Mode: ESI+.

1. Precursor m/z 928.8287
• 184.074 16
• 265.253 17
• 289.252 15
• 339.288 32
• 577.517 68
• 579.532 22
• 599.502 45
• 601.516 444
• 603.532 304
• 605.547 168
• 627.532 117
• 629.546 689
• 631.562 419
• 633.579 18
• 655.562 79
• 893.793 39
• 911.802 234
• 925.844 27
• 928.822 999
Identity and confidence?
[M+NH4]+ of TG 56:4, C59H106O6 (rule-based lipid annotation). Retention 648 s.
Peaks:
  m/z 339.288 C21H39O3+
  m/z 577.517 C37H69O4+
  m/z 599.502 C39H67O4+
  m/z 601.516 C39H69O4+
  m/z 603.532 C39H71O4+
  m/z 605.547 C39H73O4+
  m/z 627.532 C41H71O4+
  m/z 629.546 C41H73O4+
  m/z 631.562 C41H75O4+
  m/z 655.562 C43H75O4+
  m/z 893.793 C59H105O5+ loss of H2O + NH3
  m/z 911.802 C59H107O6+ loss of NH3

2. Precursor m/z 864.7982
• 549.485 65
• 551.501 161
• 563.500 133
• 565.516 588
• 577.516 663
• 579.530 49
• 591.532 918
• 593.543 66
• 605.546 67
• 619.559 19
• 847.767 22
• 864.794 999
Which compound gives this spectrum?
Level 3: TG 51:1 | C54H102O6 | [M+NH4]+. Sum composition; the individual chains are not resolved. Retention 647 s.
Peaks:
  m/z 549.485 C35H65O4+
  m/z 551.501 C35H67O4+
  m/z 563.500 C36H67O4+
  m/z 565.516 C36H69O4+
  m/z 577.516 C37H69O4+
  m/z 591.532 C38H71O4+
  m/z 864.794 precursor

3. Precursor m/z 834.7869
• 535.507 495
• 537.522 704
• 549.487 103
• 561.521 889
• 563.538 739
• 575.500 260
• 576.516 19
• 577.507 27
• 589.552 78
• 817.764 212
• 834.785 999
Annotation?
Likely formula C53H100O5 ([M+NH4]+, ion C53H104NO5+). Likely class: Glycerolipids. Confidence 0.99. Retention 650 s.
Peaks:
  m/z 535.507 C35H67O3+
  m/z 537.522 C35H69O3+
  m/z 549.487 C35H65O4+
  m/z 561.521 C37H69O3+
  m/z 563.538 C37H71O3+
  m/z 589.552 C39H73O3+
  m/z 817.764 C53H101O5+ loss of NH3
  m/z 834.785 precursor

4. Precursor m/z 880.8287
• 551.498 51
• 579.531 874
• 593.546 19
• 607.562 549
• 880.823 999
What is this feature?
Lipid: TG 52:0 (C55H106O6, [M+NH4]+). Retention 667 s.
Peaks:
  m/z 579.531 C37H71O4+
  m/z 607.562 C39H75O4+

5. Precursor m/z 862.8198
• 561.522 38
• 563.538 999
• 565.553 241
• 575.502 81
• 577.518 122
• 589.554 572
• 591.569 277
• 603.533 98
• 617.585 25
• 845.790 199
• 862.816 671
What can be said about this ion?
Level 3: C55H104O5 | [M+NH4]+ | TG O-52:2 or isomer. Only the total of carbons and double bonds is known. Retention 662 s.
Peaks:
  m/z 561.522 C37H69O3+
  m/z 563.538 C37H71O3+
  m/z 577.518 C37H69O4+
  m/z 589.554 C39H73O3+
  m/z 591.569 C39H75O3+
  m/z 862.816 precursor

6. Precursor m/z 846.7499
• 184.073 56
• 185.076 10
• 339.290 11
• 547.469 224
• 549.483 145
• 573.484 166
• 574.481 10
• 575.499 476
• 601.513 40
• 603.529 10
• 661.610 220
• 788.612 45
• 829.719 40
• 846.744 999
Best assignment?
Level 3: TG 50:3 | C53H96O6 | [M+NH4]+. Retention 667 s.
Peaks:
  m/z 547.469 C35H63O4+
  m/z 573.484 C37H65O4+
  m/z 661.610 C43H81O4+

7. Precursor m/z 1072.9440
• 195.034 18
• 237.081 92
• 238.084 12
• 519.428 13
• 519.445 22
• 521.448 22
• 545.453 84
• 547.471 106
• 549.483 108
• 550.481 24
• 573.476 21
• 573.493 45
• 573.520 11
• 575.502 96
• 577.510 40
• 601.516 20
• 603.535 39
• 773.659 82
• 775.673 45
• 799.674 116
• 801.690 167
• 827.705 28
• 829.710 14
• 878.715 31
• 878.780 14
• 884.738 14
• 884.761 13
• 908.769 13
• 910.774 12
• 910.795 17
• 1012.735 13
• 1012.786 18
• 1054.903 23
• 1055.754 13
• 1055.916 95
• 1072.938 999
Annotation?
No confident match or formula. Retention 648 s.

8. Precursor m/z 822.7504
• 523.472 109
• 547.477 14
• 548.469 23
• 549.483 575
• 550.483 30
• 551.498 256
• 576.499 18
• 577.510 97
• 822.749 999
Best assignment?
Level 3: TG 48:1 | C51H96O6 | [M+NH4]+. Retention 664 s.
Peaks:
  m/z 523.472 C33H63O4+
  m/z 550.483 C34H64NO4+
  m/z 577.510 C36H67NO4+•
  m/z 822.749 precursor

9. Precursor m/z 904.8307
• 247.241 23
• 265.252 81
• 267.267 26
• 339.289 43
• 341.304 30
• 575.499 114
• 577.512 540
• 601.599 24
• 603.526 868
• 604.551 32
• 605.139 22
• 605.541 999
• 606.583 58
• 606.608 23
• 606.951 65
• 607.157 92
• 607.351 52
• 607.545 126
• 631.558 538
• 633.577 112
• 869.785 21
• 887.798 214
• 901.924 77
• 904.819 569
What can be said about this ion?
Composition C57H110NO6+; not identified further. Confidence 1.00. Retention 652 s.
Peaks:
  m/z 265.252 C18H33O+
  m/z 339.289 C21H39O3+
  m/z 577.512 C36H67NO4+•
  m/z 603.526 C38H69NO4+•
  m/z 605.541 C38H71NO4+•
  m/z 606.583 C39H76NO3+
  m/z 631.558 C40H73NO4+•
  m/z 633.577 C41H77O4+

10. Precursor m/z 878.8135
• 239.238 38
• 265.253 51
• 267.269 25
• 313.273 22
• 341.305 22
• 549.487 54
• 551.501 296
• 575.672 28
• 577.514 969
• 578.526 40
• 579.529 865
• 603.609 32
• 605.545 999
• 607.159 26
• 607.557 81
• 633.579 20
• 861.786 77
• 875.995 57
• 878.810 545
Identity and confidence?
triacylglycerol; TG 52:1; C55H104O6; [M+NH4]+. Retention 650 s.
Peaks:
  m/z 265.253 C18H33O+
  m/z 549.487 C35H65O4+
  m/z 551.501 C35H67O4+
  m/z 861.786 C55H105O6+ loss of NH3
  m/z 878.810 precursor

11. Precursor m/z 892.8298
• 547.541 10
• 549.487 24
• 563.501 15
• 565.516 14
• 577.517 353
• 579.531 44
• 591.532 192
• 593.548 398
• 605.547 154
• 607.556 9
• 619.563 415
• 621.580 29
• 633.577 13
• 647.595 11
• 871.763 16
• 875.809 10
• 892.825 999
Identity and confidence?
[M+NH4]+ of TG 53:1, C56H106O6 (rule-based lipid annotation). Retention 660 s.
Peaks:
  m/z 549.487 C35H65O4+
  m/z 577.517 C37H69O4+
  m/z 591.532 C38H71O4+
  m/z 593.548 C38H73O4+
  m/z 605.547 C39H73O4+
  m/z 619.563 C40H75O4+
  m/z 621.580 C40H77O4+
  m/z 892.825 precursor

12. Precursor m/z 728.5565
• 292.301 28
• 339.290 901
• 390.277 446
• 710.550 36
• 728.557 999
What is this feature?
Likely formula C41H78NO7P ([M+H]+, ion C41H79NO7P+). Confidence 1.00. Retention 649 s.
Peaks:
  m/z 339.290 C21H39O3+
  m/z 710.550 C41H77NO6P+ loss of H2O
  m/z 728.557 precursor

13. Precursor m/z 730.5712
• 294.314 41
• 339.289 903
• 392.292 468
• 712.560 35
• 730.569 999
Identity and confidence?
Composition C41H81NO7P+; not identified further. Likely class: Glycerophospholipids. Confidence 1.00. Retention 667 s.
Peaks:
  m/z 294.314 C20H40N+
  m/z 339.289 C21H39O3+
  m/z 392.292 C20H43NO4P+
  m/z 730.569 precursor

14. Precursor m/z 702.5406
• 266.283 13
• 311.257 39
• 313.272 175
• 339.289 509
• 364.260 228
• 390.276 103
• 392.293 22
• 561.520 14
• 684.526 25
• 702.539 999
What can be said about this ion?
Likely formula C39H76NO7P ([M+H]+, ion C39H77NO7P+). Confidence 0.99. Retention 652 s.
Peaks:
  m/z 311.257 C19H35O3+
  m/z 313.272 C19H37O3+
  m/z 339.289 C21H39O3+
  m/z 364.260 C18H39NO4P+
  m/z 390.276 C20H41NO4P+
  m/z 392.293 C20H43NO4P+
  m/z 702.539 precursor

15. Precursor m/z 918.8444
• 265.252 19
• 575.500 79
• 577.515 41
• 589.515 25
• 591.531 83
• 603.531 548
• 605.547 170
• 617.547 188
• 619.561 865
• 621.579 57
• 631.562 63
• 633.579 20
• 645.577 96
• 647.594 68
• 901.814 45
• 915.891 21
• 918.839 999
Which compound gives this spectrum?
[M+NH4]+ of TG 55:2, C58H108O6 (rule-based lipid annotation). Retention 660 s.
Peaks:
  m/z 575.500 C37H67O4+
  m/z 577.515 C37H69O4+
  m/z 591.531 C38H71O4+
  m/z 603.531 C39H71O4+
  m/z 605.547 C39H73O4+
  m/z 617.547 C40H73O4+
  m/z 621.579 C40H77O4+
  m/z 631.562 C41H75O4+
  m/z 645.577 C42H77O4+
  m/z 647.594 C42H79O4+
  m/z 918.839 precursor

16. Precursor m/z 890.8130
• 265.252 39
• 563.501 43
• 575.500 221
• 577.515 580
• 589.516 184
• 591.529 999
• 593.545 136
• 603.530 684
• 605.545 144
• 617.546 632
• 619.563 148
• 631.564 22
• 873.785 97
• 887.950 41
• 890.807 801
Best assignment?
[M+NH4]+ of TG 53:2, C56H104O6 (rule-based lipid annotation). Sum composition; the individual chains are not resolved. Retention 647 s.
Peaks:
  m/z 563.501 C36H67O4+
  m/z 575.500 C37H67O4+
  m/z 589.516 C38H69O4+
  m/z 619.563 C40H75O4+
  m/z 873.785 C56H105O6+ loss of NH3
  m/z 890.807 precursor

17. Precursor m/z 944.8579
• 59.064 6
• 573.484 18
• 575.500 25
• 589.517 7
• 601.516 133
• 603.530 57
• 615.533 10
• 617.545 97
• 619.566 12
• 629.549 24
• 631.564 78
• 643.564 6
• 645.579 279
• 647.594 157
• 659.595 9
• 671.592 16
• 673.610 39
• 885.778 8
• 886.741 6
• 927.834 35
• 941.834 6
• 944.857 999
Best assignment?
Level 3: TG 57:3 | C60H110O6 | [M+NH4]+. Retention 663 s.
Peaks:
  m/z 575.500 C37H67O4+
  m/z 601.516 C39H69O4+
  m/z 619.566 C40H75O4+
  m/z 629.549 C41H73O4+
  m/z 631.564 C41H75O4+
  m/z 645.579 C42H77O4+
  m/z 647.594 C42H79O4+
  m/z 673.610 C44H81O4+
  m/z 927.834 C60H111O6+ loss of NH3
  m/z 944.857 precursor

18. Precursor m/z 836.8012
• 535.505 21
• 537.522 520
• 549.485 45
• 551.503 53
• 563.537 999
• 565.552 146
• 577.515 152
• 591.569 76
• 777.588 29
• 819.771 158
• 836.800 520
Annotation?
Tentative composition C53H106NO5+. Retention 662 s.
Peaks:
  m/z 537.522 C35H69O3+
  m/z 551.503 C35H67O4+
  m/z 563.537 C37H71O3+
  m/z 565.552 C37H73O3+
  m/z 591.569 C39H75O3+
  m/z 836.800 precursor

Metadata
Sample origin: Mus musculus
Study design: Male mice of three strains (BKS, BL6, BTBR) with wild-type or db/+ or ob/+ genotypes were fed a control diet or a 54% lard high-fat diet for about 32 weeks. Lipidomics of sciatic nerve was used to find lipid changes linked to diet-induced peripheral neuropathy.
Time: 36 weeks of age
Method: QTOF positive mode
Material: sciatic nerve
Strain: BL6 (C57BL/6J)
Treatment: control diet
Genotype: wild type
Title: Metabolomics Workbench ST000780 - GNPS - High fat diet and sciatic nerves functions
